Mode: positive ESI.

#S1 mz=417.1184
mz 131.0493 | abundance 18 | ann C9H7O+; mz 132.0572 | abundance 33 | ann C9H8O+•; mz 133.0650 | abundance 11 | ann C9H9O+; mz 160.0522 | abundance 20 | ann C10H8O2+•; mz 161.0599 | abundance 65 | ann C10H9O2+; mz 191.0708 | abundance 8 | ann C11H11O3+; mz 192.0783 | abundance 55 | ann C11H12O3+•; mz 207.0294 | abundance 16 | ann C10H7O5+; mz 367.0820 | abundance 100 | ann C20H15O7+ loss of CH6O2; mz 417.1185 | abundance 11 | ann C21H21O9+ (precursor)
Call: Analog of Cleomiscosin A (COc1cc(C2Oc3c(OC)cc4ccc(=O)oc4c3OC2CO)ccc1O); mass difference +30.0106, +CH2O. (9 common, 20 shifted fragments) Formula C21H20O9, [M+H]+. Treat the relationship as a lead only. It comes off at 190 s.

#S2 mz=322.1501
mz 148.1333 | abundance 7 | ann C7H18NO2+; mz 157.0497 | abundance 1; mz 190.1439 | abundance 4 | ann C9H20NO3+; mz 218.1390 | abundance 5 | ann C10H20NO4+; mz 232.1545 | abundance 29 | ann C11H22NO4+ loss of C2H2O4; mz 260.1494 | abundance 10 | ann C12H22NO5+ loss of CH2O3; mz 262.1288 | abundance 7 | ann C11H20NO6+ loss of C2H4O2; mz 276.1445 | abundance 3 | ann C12H22NO6+ loss of CH2O2; mz 304.1399 | abundance 3 | ann C13H22NO7+ loss of H2O; mz 322.1500 | abundance 100 | ann C13H24NO8+ (precursor)
Call: Best ion formula, uncertain: C13H24NO8+. Estimated probability 0.54. It comes off at 37 s.
Chance of each structure for C13H23NO8 [M+H]+: CN(C)CCCOCCOC(=O)CC(O)(CC(=O)O)C(=O)O (in silico) (14%); other (86%)

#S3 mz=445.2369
mz 137.0599 | abundance 39 | ann C8H9O2+; mz 179.0706 | abundance 13 | ann C10H11O3+; mz 232.0974 | abundance 8 | ann C13H14NO3+; mz 249.1602 | abundance 5 | ann C14H21N2O2+; mz 250.1441 | abundance 100 | ann C14H20NO3+; mz 267.1707 | abundance 74 | ann C14H23N2O3+; mz 290.1031 | abundance 10 | ann C15H16NO5+; mz 320.1132 | abundance 26 | ann C16H18NO6+; mz 322.1284 | abundance 3; mz 445.2377 | abundance 31 | ann C24H33N2O6+ (precursor)
Call: Ion C24H33N2O6+, likely [M+H]+ of C24H32N2O6; structure open. Estimated probability 0.99. It comes off at 159 s.
Chance of each structure for C24H32N2O6 [M+H]+: JBIR-94, COc1cc(CCC(=O)NCCCCNC(=O)CCc2ccc(O)c(OC)c2)ccc1O (50%); COc1ccc(CCC(=O)NCCCCNC(=O)CCc2ccc(OC)c(O)c2)cc1O (in silico) (5%); other (45%)

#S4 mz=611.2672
mz 126.0221 | abundance 27 | ann C2H8NO3S+; mz 208.0641 | abundance 9 | ann C7H14NO4S+; mz 229.1589 | abundance 7 | ann C16H21O+; mz 243.1748 | abundance 8 | ann C17H23O+; mz 335.2374 | abundance 29; mz 353.2479 | abundance 26; mz 460.2519 | abundance 15 | ann C23H40O7S+•; mz 478.2629 | abundance 100 | ann C22H40NO10+; mz 496.2727 | abundance 13; mz 514.2833 | abundance 12 | ann C26H44NO7S+ loss of H3NO3S
Call: Ion C26H47N2O10S2+, likely [M+NH4]+ of C26H43NO10S2; structure open. Estimated probability 0.93. It comes off at 156 s.
Chance of each structure for C26H43NO10S2 [M+NH4]+: Taurocholenate sulfate, CC(C=CC(=O)NCCS(=O)(=O)O)C1CCC2C3C(O)CC4CC(OS(=O)(=O)O)CCC4(C)C3CC(O)C12C (10%); CC(CCC(=O)NCCS(=O)(=O)O)C1CCC2C3C(OS(=O)(=O)O)CC4CC(=O)CCC4(C)C3CC(O)C12C (in silico) (7%); CC(CCC(=O)NCCS(=O)(=O)O)C1CCC2C3C(O)CC4CC(=O)CCC4(C)C3CC(OS(=O)(=O)O)C12C (in silico) (4%); other (79%)

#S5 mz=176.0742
mz 88.0395 | abundance 4; mz 102.0552 | abundance 8 | ann C4H8NO2+ loss of C3H6S; mz 106.9919 | abundance 13; mz 116.0709 | abundance 4 | ann C5H10NO2+ loss of C2H4S; mz 125.0025 | abundance 13; mz 128.0707 | abundance 100 | ann C6H10NO2+ loss of CH4S; mz 134.0811 | abundance 4; mz 158.0032 | abundance 11; mz 158.0808 | abundance 9; mz 176.0720 | abundance 4
Call: Ion formula C7H14NO2S+; adduct and structure open. May be an in-source fragment. Estimated probability 0.98. It comes off at 43 s.

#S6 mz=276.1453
mz 86.0967 | abundance 62 | ann C5H12N+; mz 126.0553 | abundance 31 | ann C6H8NO2+; mz 132.1020 | abundance 21 | ann C6H14NO2+; mz 138.0552 | abundance 100 | ann C7H8NO2+; mz 144.0662 | abundance 21 | ann C6H10NO3+; mz 168.0661 | abundance 17; mz 230.1393 | abundance 53 | ann C11H20NO4+ loss of CH2O2; mz 232.1550 | abundance 35 | ann C11H22NO4+ loss of CO2; mz 258.1340 | abundance 51 | ann C12H20NO5+ loss of H2O; mz 276.1440 | abundance 43 | ann C12H22NO6+ (precursor)
Call: Ion formula C12H22NO6+; adduct and structure open. Estimated probability 1.00. It comes off at 38 s.
Chance of each structure for C12H23NO7 [M+H-H2O]+: CC(C)CC(NC(C=O)C(O)C(O)C(O)CO)C(=O)O (24%); CC(C)CC(NCC(=O)C(O)C(O)C(O)CO)C(=O)O (6%); other (70%)

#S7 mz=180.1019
mz 89.0599 | abundance 10; mz 101.0961 | abundance 3; mz 107.0707 | abundance 7; mz 120.0808 | abundance 10 | ann C8H10N+ loss of C2H4O2; mz 121.0887 | abundance 5 | ann C8H11N+•; mz 136.1117 | abundance 3 | ann C9H14N+ loss of CO2; mz 138.0918 | abundance 13 | ann C8H12NO+ loss of C2H2O; mz 162.0916 | abundance 5 | ann C10H12NO+ loss of H2O; mz 163.1331 | abundance 5; mz 180.1021 | abundance 100 | ann C10H14NO2+ (precursor)
Call: Ion formula C10H14NO2+; adduct and structure open. Estimated probability 0.96. It comes off at 150 s.

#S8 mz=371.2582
mz 95.0857 | abundance 39 | ann C7H11+; mz 157.1015 | abundance 14 | ann C12H13+; mz 197.1329 | abundance 18 | ann C15H17+; mz 211.1484 | abundance 46 | ann C16H19+; mz 252.1870 | abundance 24 | ann C19H24+•; mz 253.1957 | abundance 19 | ann C19H25+; mz 270.1977 | abundance 23; mz 335.2374 | abundance 49 | ann C24H31O+ loss of 2 H2O; mz 353.2482 | abundance 100 | ann C24H33O2+ loss of H2O; mz 371.2591 | abundance 59 | ann C24H35O3+ (precursor)
Call: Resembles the [M+H-H2O]+ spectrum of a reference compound (CC(C=CC(=O)O)C1CCC2C3C(O)CC4CC(O)CCC4(C)C3CCC12C, m/z 373.2737); the precursor differs by -H2. 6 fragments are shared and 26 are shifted. That gives C24H35O3+. The link is tentative. It comes off at 198 s.

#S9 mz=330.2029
mz 86.0966 | abundance 46 | ann C5H12N+; mz 116.0707 | abundance 60 | ann C5H10NO2+; mz 183.1495 | abundance 11 | ann C10H19N2O+; mz 187.1440 | abundance 16 | ann C9H19N2O2+; mz 199.1083 | abundance 15 | ann C9H15N2O3+; mz 211.1449 | abundance 12 | ann C11H19N2O2+; mz 215.1395 | abundance 28 | ann C10H19N2O3+; mz 217.1187 | abundance 100 | ann C9H17N2O4+; mz 229.1551 | abundance 9 | ann C11H21N2O3+; mz 330.2023 | abundance 11 | ann C15H28N3O5+ (precursor)
Call: Ion C15H28N3O5+, likely [M+H]+ of C15H27N3O5; structure open. Estimated probability 0.94. It comes off at 121 s.
Chance of each structure for C15H27N3O5 [M+H]+: Ile-Pro-Thr, CCC(C)C(N)C(=O)N1CCCC1C(=O)NC(C(=O)O)C(C)O (30%); Leu-Pro-Thr, CC(C)CC(N)C(=O)N1CCCC1C(=O)NC(C(=O)O)C(C)O (17%); other (53%)

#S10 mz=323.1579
mz 86.0967 | abundance 12 | ann C5H12N+; mz 120.0810 | abundance 18 | ann C8H10N+; mz 124.0760 | abundance 9 | ann C7H10NO+; mz 130.1228 | abundance 9 | ann C7H16NO+; mz 180.0645 | abundance 10; mz 224.0895 | abundance 64 | ann C9H15NNaO4+ loss of C5H9NO; mz 264.1440 | abundance 12; mz 289.1388 | abundance 7; mz 295.1845 | abundance 8; mz 323.1576 | abundance 100 | ann C14H24N2NaO5+ (precursor)
Call: Ion formula C14H24N2NaO5+; adduct and structure open. This ion alone may not settle the call. Estimated probability 0.94. It comes off at 130 s.

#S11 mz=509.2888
mz 85.0286 | abundance 41 | ann C4H5O2+; mz 126.0221 | abundance 27 | ann C2H8NO3S+; mz 144.1022 | abundance 9 | ann C7H14NO2+; mz 177.1634 | abundance 7 | ann C13H21+; mz 259.1909 | abundance 17 | ann C14H27O4+; mz 330.1742 | abundance 11 | ann C16H28NO4S+; mz 348.1847 | abundance 7 | ann C16H30NO5S+; mz 383.2903 | abundance 8 | ann C21H39N2O4+; mz 384.2751 | abundance 37 | ann C21H38NO5+; mz 509.2896 | abundance 100 | ann C23H45N2O8S+ (precursor)
Call: Ion C23H45N2O8S+, likely [M+H]+ of C23H44N2O8S; structure open. Class: Fatty Acyls. Estimated probability 0.97. It comes off at 175 s.
Chance of each structure for C23H44N2O8S [M+H]+: C[N+](C)(C)CC(CC(=O)[O-])OC(=O)CCCCCCCCCCCCC(=O)NCCS(=O)(=O)O (in silico) (22%); other (78%)

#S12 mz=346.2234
mz 85.0287 | abundance 76 | ann C4H5O2+; mz 86.0969 | abundance 7 | ann C5H12N+; mz 116.0709 | abundance 13 | ann C5H10NO2+; mz 126.0225 | abundance 4; mz 139.1121 | abundance 24 | ann C9H15O+; mz 144.1018 | abundance 5 | ann C7H14NO2+; mz 157.1220 | abundance 4 | ann C9H17O2+; mz 241.1439 | abundance 69 | ann C13H21O4+; mz 287.1496 | abundance 9 | ann C14H23O6+ loss of C3H9N; mz 346.2233 | abundance 100 | ann C17H32NO6+ (precursor)
Call: acylcarnitine; CAR 10:1;O2; C17H31NO6; [M+H]+. Only the carbons, unsaturation and extra oxygens of the chain are known. It comes off at 140 s.

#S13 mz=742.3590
mz 86.0966 | abundance 13 | ann C5H12N+; mz 120.0810 | abundance 21 | ann C8H10N+; mz 136.0758 | abundance 13 | ann C8H10NO+; mz 159.0920 | abundance 100 | ann C10H11N2+; mz 233.1653 | abundance 26 | ann C14H21N2O+; mz 261.1609 | abundance 11 | ann C15H21N2O2+; mz 305.1289 | abundance 11 | ann C19H17N2O2+; mz 322.1558 | abundance 22 | ann C19H20N3O2+; mz 350.1512 | abundance 11 | ann C20H20N3O3+; mz 447.2386 | abundance 9
Call: Ion C39H48N7O8+, likely [M+H]+ of C39H47N7O8; structure open. Estimated probability 0.99. It comes off at 149 s.

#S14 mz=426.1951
mz 126.0220 | abundance 10 | ann C2H8NO3S+; mz 149.0963 | abundance 7 | ann C10H13O+; mz 165.0912 | abundance 100 | ann C10H13O2+; mz 177.0913 | abundance 7 | ann C11H13O2+; mz 203.1068 | abundance 18 | ann C13H15O2+; mz 205.1226 | abundance 7 | ann C13H17O2+; mz 208.0644 | abundance 9 | ann C7H14NO4S+; mz 283.1696 | abundance 18 | ann C19H23O2+; mz 301.1800 | abundance 30 | ann C19H25O3+; mz 426.1939 | abundance 17 | ann C21H32NO6S+ (precursor)
Call: Ion formula C21H32NO6S+; adduct and structure open. Estimated probability 0.90. It comes off at 189 s.

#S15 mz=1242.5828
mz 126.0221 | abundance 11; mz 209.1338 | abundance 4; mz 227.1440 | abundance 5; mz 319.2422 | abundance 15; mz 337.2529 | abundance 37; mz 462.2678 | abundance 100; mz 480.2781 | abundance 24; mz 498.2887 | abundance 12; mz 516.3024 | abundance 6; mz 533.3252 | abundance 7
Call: Unknown. It comes off at 167 s.

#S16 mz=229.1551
mz 86.0967 | abundance 61 | ann C5H12N+; mz 98.0601 | abundance 12 | ann C5H8NO+; mz 110.0714 | abundance 9; mz 116.0708 | abundance 67 | ann C5H10NO2+; mz 165.0915 | abundance 6 | ann C10H13O2+ loss of CH8N2O; mz 166.1224 | abundance 10 | ann C10H16NO+ loss of CH5NO2; mz 170.0602 | abundance 17; mz 183.0915 | abundance 18; mz 212.1275 | abundance 22 | ann C11H18NO3+ loss of NH3; mz 229.1552 | abundance 100 | ann C11H21N2O3+ (precursor)
Call: Ion formula C11H21N2O3+; adduct and structure open. Class: Carboxylic acids and derivatives. Estimated probability 0.98. It comes off at 125 s.

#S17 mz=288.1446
mz 85.0287 | abundance 100 | ann C4H5O2+; mz 109.0286 | abundance 44 | ann C6H5O2+; mz 114.0916 | abundance 5 | ann C6H12NO+; mz 127.0391 | abundance 30 | ann C6H7O3+; mz 130.0865 | abundance 6 | ann C6H12NO2+; mz 144.1023 | abundance 5 | ann C7H14NO2+; mz 147.1132 | abundance 6; mz 171.1496 | abundance 6; mz 229.0710 | abundance 24 | ann C10H13O6+ loss of C3H9N; mz 288.1447 | abundance 91 | ann C13H22NO6+ (precursor)
Call: Ion formula C13H22NO6+; adduct and structure open. Estimated probability 0.97. It comes off at 47 s.

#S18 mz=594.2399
mz 126.0221 | abundance 55 | ann C2H8NO3S+; mz 133.1015 | abundance 7 | ann C10H13+; mz 208.0640 | abundance 10 | ann C7H14NO4S+; mz 211.1488 | abundance 7 | ann C16H19+; mz 225.1645 | abundance 11 | ann C17H21+; mz 229.1591 | abundance 17 | ann C16H21O+; mz 243.1743 | abundance 21 | ann C17H23O+; mz 335.2376 | abundance 25 | ann C24H31O+; mz 353.2481 | abundance 58 | ann C24H33O2+; mz 478.2631 | abundance 100 | ann C22H40NO10+
Call: Ion C26H44NO10S2+, likely [M+H]+ of C26H43NO10S2; structure open. Estimated probability 0.89. It comes off at 155 s.
Chance of each structure for C26H43NO10S2 [M+H]+: CC(CCC(=O)NCCS(=O)(=O)O)C1CCC2C3C(OS(=O)(=O)O)CC4CC(=O)CCC4(C)C3CC(O)C12C (in silico) (8%); CC(CCC(=O)NCCS(=O)(=O)O)C1CCC2C3C(O)C=C4CC(OS(=O)(=O)O)CCC4(C)C3CC(O)C12C (7%); CC(CCC(=O)NCCS(=O)(=O)O)C1CCC2C3C(O)CC4CC(=O)CCC4(C)C3CC(OS(=O)(=O)O)C12C (in silico) (6%); other (79%)

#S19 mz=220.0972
mz 83.0499 | abundance 3 | ann C5H7O+; mz 138.0714 | abundance 3; mz 154.0863 | abundance 4 | ann C8H12NO2+ loss of C4H2O; mz 161.0794 | abundance 3; mz 177.0788 | abundance 17 | ann C10H11NO2+•; mz 178.0864 | abundance 20 | ann C10H12NO2+ loss of C2H2O; mz 202.0863 | abundance 33 | ann C12H12NO2+ loss of H2O; mz 203.0898 | abundance 9; mz 220.0972 | abundance 100 | ann C12H14NO3+ (precursor)
Call: Ion formula C12H14NO3+; adduct and structure open. Estimated probability 0.99. It comes off at 132 s.

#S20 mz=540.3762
mz 86.0966 | abundance 20 | ann C5H12N+; mz 120.0814 | abundance 3; mz 169.1341 | abundance 4; mz 183.1492 | abundance 4; mz 185.1652 | abundance 35 | ann C10H21N2O+; mz 211.1448 | abundance 3; mz 213.1600 | abundance 40 | ann C11H21N2O2+; mz 215.1395 | abundance 31 | ann C10H19N2O3+; mz 229.1551 | abundance 100 | ann C11H21N2O3+; mz 328.2234 | abundance 13 | ann C16H30N3O4+
Call: Ion C27H50N5O6+, likely [M+H]+ of C27H49N5O6; structure open. Estimated probability 0.94. It comes off at 147 s.

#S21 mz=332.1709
mz 85.0287 | abundance 68 | ann C4H5O2+; mz 107.0493 | abundance 10 | ann C7H7O+; mz 111.0443 | abundance 8 | ann C6H7O2+; mz 125.0599 | abundance 13 | ann C7H9O2+; mz 135.0442 | abundance 19 | ann C8H7O2+; mz 153.0548 | abundance 21 | ann C8H9O3+; mz 171.0655 | abundance 55 | ann C8H11O4+; mz 213.0760 | abundance 11 | ann C10H13O5+; mz 255.0867 | abundance 14 | ann C12H15O6+ loss of C3H11NO; mz 332.1708 | abundance 100 | ann C15H26NO7+ (precursor)
Call: Ion formula C15H26NO7+; adduct and structure open. Estimated probability 0.98. It comes off at 48 s.

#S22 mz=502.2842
mz 126.0221 | abundance 100 | ann C2H8NO3S+; mz 159.1172 | abundance 11 | ann C12H15+; mz 161.1326 | abundance 9 | ann C12H17+; mz 281.2266 | abundance 21; mz 295.2418 | abundance 8 | ann C22H31+; mz 305.2264 | abundance 19 | ann C23H29+; mz 323.2371 | abundance 47 | ann C23H31O+; mz 341.2483 | abundance 18 | ann C23H33O2+; mz 448.2515 | abundance 23 | ann C25H38NO4S+ loss of 3 H2O; mz 466.2625 | abundance 42 | ann C25H40NO5S+ loss of 2 H2O
Call: Ion C25H44NO7S+, likely [M+H]+ of C25H43NO7S; structure open. Class: Steroids and steroid derivatives. Estimated probability 0.96. It comes off at 152 s.
Chance of each structure for C25H43NO7S [M+H]+: CC(CC(=O)NCCS(=O)(=O)O)C1CCC2C3C(O)C(O)C4CC(O)CCC4(C)C3CCC12C (in silico) (13%); CC(CC(=O)NCCS(=O)(=O)O)C1CCC2C3C(O)CC4CC(O)CCC4(C)C3CC(O)C12C (6%); CC12CCC(O)CC1CC(O)C1C2CCC2(C)C(C(CO)CC(=O)NCCS(=O)(=O)O)CCC12 (in silico) (3%); other (78%)

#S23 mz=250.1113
mz 88.0395 | abundance 7 | ann C3H6NO2+; mz 100.0759 | abundance 10 | ann C5H10NO+; mz 118.0867 | abundance 9 | ann C5H12NO2+; mz 133.0320 | abundance 57 | ann C5H9O2S+; mz 156.1023 | abundance 19 | ann C8H14NO2+ loss of C2H6O2S; mz 158.0814 | abundance 6 | ann C7H12NO3+ loss of C3H8OS; mz 162.0588 | abundance 5 | ann C6H12NO2S+ loss of C4H8O2; mz 204.1057 | abundance 66 | ann C9H18NO2S+ loss of CH2O2; mz 232.0824 | abundance 18; mz 250.1117 | abundance 100 | ann C10H20NO4S+ (precursor)
Call: Ion C10H20NO4S+, likely [M+H]+ of C10H19NO4S; structure open. Estimated probability 0.99. It comes off at 39 s.

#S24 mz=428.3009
mz 81.0702 | abundance 5 | ann C6H9+; mz 85.0286 | abundance 46 | ann C4H5O2+; mz 121.1013 | abundance 13 | ann C9H13+; mz 133.1011 | abundance 5 | ann C10H13+; mz 135.1165 | abundance 6 | ann C10H15+; mz 137.0962 | abundance 6 | ann C9H13O+; mz 231.1752 | abundance 5 | ann C16H23O+; mz 249.1849 | abundance 19 | ann C16H25O2+; mz 351.2167 | abundance 10 | ann C20H31O5+ loss of C3H11NO; mz 428.3014 | abundance 100 | ann C23H42NO6+ (precursor)
Call: acylcarnitine; CAR 16:2;O2; C23H41NO6; [M+H]+. Only the carbons, unsaturation and extra oxygens of the chain are known. It comes off at 231 s.

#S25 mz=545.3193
mz 83.0297 | abundance 2; mz 155.0428 | abundance 23 | ann C4H8N2NaO3+; mz 169.9003 | abundance 2; mz 310.9048 | abundance 2; mz 429.2639 | abundance 3; mz 430.2911 | abundance 7; mz 456.3082 | abundance 7 | ann C26H43NNaO4+ loss of C2H3NO3; mz 493.6543 | abundance 2; mz 528.2943 | abundance 12 | ann C28H43NNaO7+ loss of NH3; mz 545.3206 | abundance 100 | ann C28H46N2NaO7+ (precursor)
Call: Ion C28H46N2NaO7+, likely [M+Na]+ of C28H46N2O7; structure open. Estimated probability 0.94. It comes off at 182 s.

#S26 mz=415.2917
mz 86.0967 | abundance 100 | ann C5H12N+; mz 116.0709 | abundance 16 | ann C5H10NO2+; mz 140.0714 | abundance 8 | ann C7H10NO2+; mz 157.1340 | abundance 47 | ann C8H17N2O+; mz 168.1391 | abundance 27 | ann C10H18NO+; mz 185.1287 | abundance 45 | ann C9H17N2O2+; mz 196.1334 | abundance 40 | ann C11H18NO2+; mz 215.1409 | abundance 12; mz 231.1707 | abundance 46 | ann C11H23N2O3+; mz 298.2143 | abundance 9
Call: Ion C20H39N4O5+, likely [M+H]+ of C20H38N4O5; structure open. Estimated probability 0.92. It comes off at 140 s.

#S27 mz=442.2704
mz 107.0493 | abundance 13 | ann C7H7O+; mz 149.0600 | abundance 6 | ann C9H9O2+; mz 205.1339 | abundance 17 | ann C12H17N2O+; mz 206.1179 | abundance 100 | ann C12H16NO2+; mz 220.1334 | abundance 9 | ann C13H18NO2+; mz 276.2076 | abundance 8 | ann C16H26N3O+; mz 277.1917 | abundance 9 | ann C16H25N2O2+; mz 294.2178 | abundance 7 | ann C16H28N3O2+; mz 425.2440 | abundance 9 | ann C25H33N2O4+ loss of NH3; mz 442.2703 | abundance 91 | ann C25H36N3O4+ (precursor)
Call: Ion C25H36N3O4+, likely [M+H]+ of C25H35N3O4; structure open. Estimated probability 0.85. It comes off at 132 s.
Chance of each structure for C25H35N3O4 [M+H]+: NCCCCN(CCCNC(=O)CCc1ccc(O)cc1)C(=O)CCc1ccc(O)cc1 (in silico) (11%); O=C(CCc1ccc(O)cc1)NCCCCNCCCNC(=O)CCc1ccc(O)cc1 (in silico) (5%); other (84%)

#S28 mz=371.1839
mz 95.0846 | abundance 2; mz 157.1013 | abundance 3; mz 159.1171 | abundance 4; mz 197.1329 | abundance 3; mz 211.1485 | abundance 7 | ann C16H19+; mz 317.2289 | abundance 2; mz 335.2372 | abundance 5; mz 353.1732 | abundance 100 | ann C20H26NaO4+ loss of H2O; mz 353.2441 | abundance 26; mz 371.1840 | abundance 40 | ann C20H28NaO5+ (precursor)
Call: Ion C20H28NaO5+, likely [M+Na]+ of C20H28O5; structure open. Estimated probability 0.93. It comes off at 189 s.

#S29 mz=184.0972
mz 95.0856 | abundance 2; mz 96.0809 | abundance 2; mz 110.0602 | abundance 8 | ann C6H8NO+ loss of C3H6O2; mz 113.9639 | abundance 7; mz 114.9668 | abundance 6; mz 122.0965 | abundance 3; mz 124.0759 | abundance 100 | ann C7H10NO+ loss of C2H4O2; mz 138.0915 | abundance 23 | ann C8H12NO+ loss of CH2O2; mz 166.0865 | abundance 29 | ann C9H12NO2+ loss of H2O; mz 184.0971 | abundance 72 | ann C9H14NO3+ (precursor)
Call: Ion formula C9H14NO3+; adduct and structure open. Estimated probability 1.00. It comes off at 135 s.

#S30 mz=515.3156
mz 126.0221 | abundance 25 | ann C2H8NO3S+; mz 145.1013 | abundance 16 | ann C11H13+; mz 309.2582 | abundance 48 | ann C23H33+; mz 319.2430 | abundance 12; mz 337.2536 | abundance 21; mz 355.2635 | abundance 39 | ann C24H35O2+; mz 462.2690 | abundance 12 | ann C26H40NO4S+ loss of 2 H2O + NH3; mz 469.2558 | abundance 9; mz 480.2786 | abundance 100 | ann C26H42NO5S+ loss of H2O + NH3; mz 498.2891 | abundance 48 | ann C26H44NO6S+ loss of NH3
Call: Ion formula C26H47N2O6S+; adduct and structure open. Estimated probability 0.99. It comes off at 222 s.

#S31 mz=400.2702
mz 85.0286 | abundance 44 | ann C4H5O2+; mz 93.0701 | abundance 6 | ann C7H9+; mz 107.0855 | abundance 4 | ann C8H11+; mz 119.0858 | abundance 7 | ann C9H11+; mz 175.1488 | abundance 11 | ann C13H19+; mz 185.1328 | abundance 13 | ann C14H17+; mz 203.1432 | abundance 13 | ann C14H19O+; mz 221.1539 | abundance 24 | ann C14H21O2+; mz 323.1863 | abundance 5 | ann C18H27O5+ loss of C3H11NO; mz 400.2702 | abundance 100 | ann C21H38NO6+ (precursor)
Call: Level 3: CAR 14:2;O2 | C21H37NO6 | [M+H]+. It comes off at 198 s.

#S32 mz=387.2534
mz 145.1014 | abundance 13 | ann C11H13+; mz 199.1482 | abundance 13 | ann C15H19+; mz 209.1329 | abundance 25 | ann C16H17+; mz 227.1434 | abundance 13 | ann C16H19O+; mz 323.2368 | abundance 29 | ann C23H31O+ loss of CH2O2 + H2O; mz 333.2201 | abundance 29 | ann C24H29O+ loss of 3 H2O; mz 341.2499 | abundance 11; mz 351.2325 | abundance 59 | ann C24H31O2+ loss of 2 H2O; mz 369.2425 | abundance 43 | ann C24H33O3+ loss of H2O; mz 387.2534 | abundance 100 | ann C24H35O4+ (precursor)
Call: Level 3: related to the [M+H-H2O]+ ion of Dehydrocholic acid, CC(CCC(=O)O)C1CCC2C3C(=O)CC4CC(=O)CCC4(C)C3CC(=O)C12C, with +H2 (+2.0157 Da). (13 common, 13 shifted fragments) That gives C24H35O4+. Treat the relationship as a lead only. It comes off at 228 s.

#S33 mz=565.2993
mz 86.0967 | abundance 64 | ann C5H12N+; mz 120.0810 | abundance 24 | ann C8H10N+; mz 189.1237 | abundance 23 | ann C8H17N2O3+; mz 221.1288 | abundance 100 | ann C12H17N2O2+; mz 249.1239 | abundance 49 | ann C13H17N2O3+; mz 306.1452 | abundance 81 | ann C15H20N3O4+; mz 349.1877 | abundance 16; mz 359.1716 | abundance 14; mz 377.1825 | abundance 48 | ann C18H25N4O5+; mz 490.2675 | abundance 13 | ann C24H36N5O6+ loss of C2H5NO2
Call: Ion C26H41N6O8+, likely [M+H]+ of C26H40N6O8; structure open. Estimated probability 0.92. It comes off at 130 s.

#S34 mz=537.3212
mz 85.0286 | abundance 44 | ann C4H5O2+; mz 126.0221 | abundance 27 | ann C2H8NO3S+; mz 144.1021 | abundance 14 | ann C7H14NO2+; mz 162.1128 | abundance 5 | ann C7H16NO3+; mz 287.2223 | abundance 12 | ann C16H31O4+; mz 358.2060 | abundance 6 | ann C18H32NO4S+; mz 376.2159 | abundance 7 | ann C18H34NO5S+; mz 411.3215 | abundance 7 | ann C23H43N2O4+; mz 412.3060 | abundance 38 | ann C23H42NO5+; mz 537.3201 | abundance 100 | ann C25H49N2O8S+ (precursor)
Call: Ion C25H49N2O8S+, likely [M+H]+ of C25H48N2O8S; structure open. Estimated probability 0.91. It comes off at 210 s.
Chance of each structure for C25H48N2O8S [M+H]+: C[N+](C)(C)CC(CC(=O)[O-])OC(=O)CCCCCCCCCCCCCCC(=O)NCCS(=O)(=O)O (in silico) (22%); other (78%)

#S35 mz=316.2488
mz 81.0702 | abundance 2; mz 85.0286 | abundance 100 | ann C4H5O2+; mz 95.0858 | abundance 2; mz 144.1021 | abundance 2; mz 155.1433 | abundance 4; mz 191.1069 | abundance 1; mz 257.1751 | abundance 11 | ann C14H25O4+ loss of C3H9N; mz 316.2487 | abundance 55 | ann C17H34NO4+ (precursor)
Call: [M+H]+ of CAR 10:0, C17H33NO4 (rule-based lipid annotation). It comes off at 226 s.

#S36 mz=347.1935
mz 84.0446 | abundance 4 | ann C4H6NO+; mz 86.0967 | abundance 15 | ann C5H12N+; mz 101.0712 | abundance 12 | ann C4H9N2O+; mz 130.0501 | abundance 5 | ann C5H8NO3+; mz 133.0610 | abundance 26 | ann C4H9N2O3+; mz 143.1183 | abundance 5 | ann C7H15N2O+; mz 147.0768 | abundance 4; mz 187.1445 | abundance 100 | ann C9H19N2O2+; mz 215.1397 | abundance 21 | ann C10H19N2O3+; mz 246.1454 | abundance 4
Call: Ion C14H27N4O6+, likely [M+H]+ of C14H26N4O6; structure open. Class: Polypeptides. Estimated probability 0.98. It comes off at 41 s.
Chance of each structure for C14H26N4O6 [M+H]+: Thr-Leu-Asn, CC(C)CC(NC(=O)C(N)C(C)O)C(=O)NC(CC(N)=O)C(=O)O (12%); Thr-Ile-Asn, CCC(C)C(NC(=O)C(N)C(C)O)C(=O)NC(CC(N)=O)C(=O)O (3%); other (85%)

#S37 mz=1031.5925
mz 126.0221 | abundance 100 | ann C2H8NO3S+; mz 159.1171 | abundance 11 | ann C12H15+; mz 161.1326 | abundance 10 | ann C12H17+; mz 208.0642 | abundance 6 | ann C7H14NO4S+; mz 319.2427 | abundance 12; mz 337.2532 | abundance 31; mz 355.2644 | abundance 13 | ann C24H35O2+; mz 462.2682 | abundance 53; mz 480.2785 | abundance 80; mz 498.2882 | abundance 10
Call: Ion formula C52H91N2O14S2+; adduct and structure open. Estimated probability 1.00. It comes off at 177 s.
Chance of each structure for C26H45NO7S [2M+H]+: taurohyocholic acid, CC(CCC(=O)NCCS(=O)(=O)O)C1CCC2C3C(O)C(O)C4CC(O)CCC4(C)C3CCC12C (30%); other (70%)

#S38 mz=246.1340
mz 86.0966 | abundance 83 | ann C5H12N+; mz 87.0443 | abundance 42 | ann C4H7O2+; mz 114.0551 | abundance 67 | ann C5H8NO2+; mz 115.0392 | abundance 31 | ann C5H7O3+; mz 132.1021 | abundance 45 | ann C6H14NO2+; mz 182.1178 | abundance 100 | ann C10H16NO2+ loss of CH2O2 + H2O; mz 200.1282 | abundance 25 | ann C10H18NO3+ loss of CH2O2; mz 210.1129 | abundance 14; mz 228.1236 | abundance 29 | ann C11H18NO4+ loss of H2O; mz 246.1341 | abundance 13 | ann C11H20NO5+ (precursor)
Call: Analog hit: 2-(3-carboxypropanoylamino)-3-methylpentanoic acid | CCC(C)C(NC(=O)CCC(=O)O)C(=O)O | [M+H]+ | delta +14.0157 | +CH2. (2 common, 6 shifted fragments) Likely C11H19NO5, observed as [M+H]+. Reads as one more CH2 (methylated form or homolog). Treat the relationship as a lead only. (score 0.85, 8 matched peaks). It comes off at 141 s.

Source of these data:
Species: Mus musculus
MS platform: Q Exactive
Material: feces
Title: IHCair BSH mouse fecal QE
